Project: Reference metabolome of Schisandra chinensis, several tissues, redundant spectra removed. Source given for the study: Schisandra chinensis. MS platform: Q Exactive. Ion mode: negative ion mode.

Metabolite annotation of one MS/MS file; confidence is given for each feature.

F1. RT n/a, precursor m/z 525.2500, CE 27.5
69.0347(25) <C4H5O->; 71.0137(6) <C3H3O2->; 83.0503(62) <C5H7O->; 85.0294(9) <C4H5O2->; 97.0296(35) <C5H5O2->; 109.0294(7) <C6H5O2->; 109.0660(6) <C7H9O->; 111.0089(8) <C5H3O3->; 113.0244(6) <C5H5O3->; 121.0659(8) <C8H9O->; 124.0165(11) <C6H4O3-•>; 125.0246(33) <C6H5O3->; 127.0402(54) <C6H7O3->; 129.0557(9) <C6H9O3->; 147.0818(5) <C10H11O->; 149.0972(5) <C10H13O->; 165.0556(6) <C9H9O3->; 189.0918(8) <C12H13O2->; 211.1130(29) <C15H15O->; 211.1496(19) <C16H19->; 225.1293(7) <C16H17O->; 321.2216(5); 371.1871(10) <C22H27O5- (loss of C8H10O3)>; 383.2375(14) <C28H31O- (loss of C2H6O7)>; 397.2019(11) <C24H29O5- (loss of C6H8O3)>; 401.2491(29) <C28H33O2- (loss of C2H4O6)>; 419.2614(7); 427.2179(9); 445.2385(53) <C29H33O4- (loss of CH4O4)>; 446.2426(6); 463.2492(35) <C29H35O5- (loss of CH2O3)>; 481.2598(10) <C29H37O6- (loss of CO2)>; 489.2282(33) <C30H33O6- (loss of 2 H2O)>; 507.2386(43) <C30H35O7- (loss of H2O)>; 508.2384(6); 525.2493(100) <precursor>
-> Ion formula probably C30H37O8-.

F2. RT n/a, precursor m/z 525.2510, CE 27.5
61.9883(12); 69.0346(29) <C4H5O->; 81.0347(10) <C5H5O->; 83.0503(85) <C5H7O->; 85.0297(8) <C4H5O2->; 95.0501(8) <C6H7O->; 97.0296(26) <C5H5O2->; 99.0452(10) <C5H7O2->; 107.0501(8) <C7H7O->; 109.0660(9) <C7H9O->; 111.0817(10) <C7H11O->; 113.0246(37) <C5H5O3->; 127.0403(100) <C6H7O3->; 135.0455(18) <C8H7O2->; 137.0609(18) <C8H9O2->; 153.0559(28) <C8H9O3->; 211.1492(11) <C16H19->; 229.1596(12) <C16H21O->; 291.1746(9); 307.1700(11) <C21H23O2->; 331.2077(10) <C24H27O- (loss of C6H10O7)>; 349.2179(19) <C24H29O2- (loss of C6H8O6)>; 369.1709(21) <C22H25O5- (loss of C8H12O3)>; 371.1865(30) <C22H27O5- (loss of C8H10O3)>; 375.1976(8) <C25H27O3- (loss of C5H10O5)>; 393.2074(39) <C25H29O4- (loss of C5H8O4)>; 397.2013(16); 401.2491(11) <C28H33O2- (loss of C2H4O6)>; 411.2169(11); 419.2607(11) <C28H35O3- (loss of C2H2O5)>; 427.2228(13); 445.2387(10) <C29H33O4- (loss of CH4O4)>; 463.2505(21) <C29H35O5- (loss of CH2O3)>; 489.2282(10) <C30H33O6- (loss of 2 H2O)>; 507.2388(21) <C30H35O7- (loss of H2O)>; 525.2480(100) <precursor>
-> The ion is C30H37O8-.

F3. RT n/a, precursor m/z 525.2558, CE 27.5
59.0138(45) <C2H3O2->; 61.9884(10); 71.0138(33) <C3H3O2->; 73.0296(12) <C3H5O2->; 83.0139(6) <C4H3O2->; 85.0295(18) <C4H5O2->; 89.0244(7) <C3H5O3->; 99.0089(5) <C4H3O3->; 101.0244(31) <C4H5O3->; 113.0246(14) <C5H5O3->; 131.0352(11) <C5H7O4->; 143.0350(4); 161.0456(17) <C6H9O5->; 333.1920(100) <C16H29O7- (loss of C7H12O6)>; 334.1952(5); 465.2343(23) <C21H37O11- (loss of C2H4O2)>
-> The ion is C23H41O13-.

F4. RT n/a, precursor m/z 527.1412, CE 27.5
59.0138(15) <C2H3O2->; 85.0296(5) <C4H5O2->; 93.0346(14) <C6H5O->; 111.0454(5) <C6H7O2->; 135.0453(100) <C8H7O2->; 137.0245(5) <C7H5O3->; 155.0350(3); 173.0456(44) <C7H9O5->; 179.0350(66) <C9H7O4->; 191.0562(38) <C7H11O6->; 211.0766(11) <C14H11O2->; 229.0871(6) <C14H13O3->; 247.0981(6) <C14H15O4->; 255.0663(3); 265.1086(6) <C14H17O5->; 291.0881(3); 309.0972(11); 353.0874(72) <C16H17O9- (loss of C7H10O5)>; 354.0901(4); 527.1403(18) <precursor>
-> The ion is C23H27O14-. Class: Organooxygen compounds.

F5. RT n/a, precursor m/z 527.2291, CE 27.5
57.0346(7) <C3H5O->; 59.0139(16) <C2H3O2->; 69.0346(27) <C4H5O->; 69.0575(10); 71.0140(15) <C3H3O2->; 72.9932(38) <C2HO3->; 73.0294(4); 85.0297(9) <C4H5O2->; 87.0087(4) <C3H3O3->; 89.0245(15) <C3H5O3->; 95.0504(5) <C6H7O->; 97.0296(100) <C5H5O2->; 99.0454(5) <C5H7O2->; 101.0244(8) <C4H5O3->; 113.0248(4); 122.0375(3); 125.0247(5) <C6H5O3->; 137.0610(36) <C8H9O2->; 139.0768(18) <C8H11O2->; 149.0459(4) <C5H9O5->; 191.0560(5) <C7H11O6->; 233.1548(75) <C15H21O2->; 285.1497(5) <C18H21O3->; 291.1970(15) <C18H27O3->; 297.1502(38) <C19H21O3->; 309.1502(5) <C20H21O3->; 355.1917(38) <C22H27O4- (loss of C7H8O5)>; 356.1951(4); 389.1612(7) <C21H25O7- (loss of C8H10O2)>; 429.1921(92) <C24H29O7- (loss of C5H6O2)>; 430.1942(6); 435.2159(3); 453.2271(5); 465.2263(12); 483.2743(4); 509.2153(11)
-> Ion formula probably C29H35O9-.

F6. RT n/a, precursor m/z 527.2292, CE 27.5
59.0139(12) <C2H3O2->; 71.0137(4); 83.0139(5) <C4H3O2->; 87.0087(7) <C3H3O3->; 93.0708(7) <C7H9->; 95.0504(6) <C6H7O->; 97.0295(20) <C5H5O2->; 99.0453(5) <C5H7O2->; 109.0293(5) <C6H5O2->; 121.0660(5) <C8H9O->; 122.0375(4); 137.0611(19) <C8H9O2->; 147.1180(5) <C11H15->; 151.0764(6) <C9H11O2->; 159.1181(8) <C12H15->; 191.1077(6) <C12H15O2->; 203.1079(9) <C13H15O2->; 233.1548(35) <C15H21O2->; 243.1020(4); 255.1020(5); 291.1965(4); 377.2496(9) <C26H33O2- (loss of C3H2O7)>; 385.2177(11) <C27H29O2- (loss of C2H6O7)>; 389.1754(5) <C25H25O4- (loss of C4H10O5)>; 403.2297(11) <C27H31O3- (loss of C2H4O6)>; 421.2376(9); 429.2071(18) <C28H29O4- (loss of CH6O5)>; 433.1660(15) <C26H25O6- (loss of C3H10O3)>; 447.2182(100) <C28H31O5- (loss of CH4O4)>; 448.2203(10); 465.2281(41) <C28H33O6- (loss of CH2O3)>; 466.2309(5); 483.3338(4); 491.2090(16) <C29H31O7- (loss of 2 H2O)>; 509.2142(16); 527.2229(4)
-> Ion C29H35O9-, likely [M-H]- of C29H36O9; structure open.

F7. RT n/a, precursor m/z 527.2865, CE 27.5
57.0345(18) <C3H5O->; 59.0138(40) <C2H3O2->; 61.9881(8); 69.0358(16); 71.0138(32) <C3H3O2->; 85.0295(10) <C4H5O2->; 89.0245(48) <C3H5O3->; 95.0502(11) <C6H7O->; 97.0298(9) <C5H5O2->; 99.0451(7) <C5H7O2->; 101.0246(16) <C4H5O3->; 105.0709(6) <C8H9->; 108.0218(11) <C6H4O2-•>; 113.0246(15) <C5H5O3->; 119.0350(19) <C4H7O4->; 119.0868(11) <C9H11->; 121.0658(8) <C8H9O->; 123.0816(17) <C8H11O->; 137.0611(13) <C8H9O2->; 137.0973(42) <C9H13O->; 139.0766(42) <C8H11O2->; 151.0765(52) <C9H11O2->; 179.0561(18) <C6H11O6->; 291.1967(7) <C18H27O3->; 303.2330(100) <C20H31O2->; 304.2363(8); 321.2432(8) <C20H33O3->; 347.2242(12) <C21H31O4- (loss of C6H12O6)>; 365.2330(76) <C21H33O5- (loss of C6H10O5)>; 366.2356(7); 389.2327(8); 447.2539(7); 453.2660(22); 465.2652(7); 483.2762(15); 509.2535(8)
-> Ion formula probably C27H43O10-.

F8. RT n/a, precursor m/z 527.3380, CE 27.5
59.0138(20) <C2H3O2->; 99.0453(16) <C5H7O2->; 383.2956(5) <C26H39O2- (loss of C6H8O4)>; 393.3182(4); 423.3263(4) <C29H43O2- (loss of C3H4O4)>; 467.3170(93) <C30H43O4- (loss of C2H4O2)>; 468.3200(10); 527.3382(100) <precursor>
-> The ion is C32H47O6-.

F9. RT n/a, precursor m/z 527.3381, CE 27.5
59.0138(27) <C2H3O2->; 99.0453(15) <C5H7O2->; 353.2852(10) <C25H37O- (loss of C7H10O5)>; 437.3063(76) <C29H41O3- (loss of C3H6O3)>; 438.3086(7); 467.3167(53) <C30H43O4- (loss of C2H4O2)>; 468.3202(5); 497.3279(31) <C31H45O5- (loss of CH2O)>; 498.3339(3); 527.3383(100) <precursor>
-> The ion is C32H47O6-.

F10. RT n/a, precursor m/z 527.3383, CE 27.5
59.0139(21) <C2H3O2->; 99.0453(18) <C5H7O2->; 383.2970(7) <C26H39O2- (loss of C6H8O4)>; 467.3169(95) <C30H43O4- (loss of C2H4O2)>; 468.3198(13); 527.3381(100) <precursor>
-> The ion is C32H47O6-.

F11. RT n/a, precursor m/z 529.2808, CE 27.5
57.0345(18) <C3H5O->; 59.0138(14) <C2H3O2->; 61.9881(5); 68.9983(15) <C3HO2->; 69.0346(3) <C4H5O->; 69.0591(15); 72.9930(8) <C2HO3->; 75.0087(14) <C2H3O3->; 81.0345(2) <C5H5O->; 83.0506(2) <C5H7O->; 85.0296(38) <C4H5O2->; 87.0088(20) <C3H3O3->; 93.0346(2) <C6H5O->; 95.0502(3) <C6H7O->; 97.0295(2) <C5H5O2->; 97.0662(11) <C6H9O->; 99.0453(16) <C5H7O2->; 107.0508(3) <C7H7O->; 111.0086(4) <C5H3O3->; 121.0662(2) <C8H9O->; 123.0818(6) <C8H11O->; 137.0609(3) <C8H9O2->; 138.0688(3); 163.0770(3) <C10H11O2->; 257.1909(4) <C18H25O->; 293.2125(2) <C18H29O3->; 299.2015(16) <C20H27O2->; 339.2336(3) <C23H31O2- (loss of C7H10O6)>; 343.1919(21) <C21H27O4- (loss of C9H14O4)>; 347.2370(4); 383.2232(9) <C24H31O4- (loss of C6H10O4)>; 395.2596(4) <C26H35O3- (loss of C4H6O5)>; 409.2373(5); 467.2832(3); 485.2884(16); 529.2803(100) <precursor>
-> The ion is C30H41O8-.

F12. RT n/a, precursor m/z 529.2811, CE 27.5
57.0345(78) <C3H5O->; 59.0137(7) <C2H3O2->; 68.9982(100) <C3HO2->; 81.0348(4) <C5H5O->; 85.0300(4) <C4H5O2->; 87.0088(67) <C3H3O3->; 97.0297(4); 97.0661(4) <C6H9O->; 99.0453(23) <C5H7O2->; 257.1927(4); 271.2064(3); 299.2020(31) <C20H27O2->; 321.2234(5) <C23H29O->; 339.2336(11) <C23H31O2- (loss of C7H10O6)>; 343.1913(67) <C21H27O4- (loss of C9H14O4)>; 344.1946(5); 365.2131(8) <C24H29O3- (loss of C6H12O5)>; 383.2234(32) <C24H31O4- (loss of C6H10O4)>; 401.2335(17) <C24H33O5- (loss of C6H8O3)>; 529.2811(18) <precursor>
-> Ion C30H41O8-, likely [M-H]- of C30H42O8; structure open.
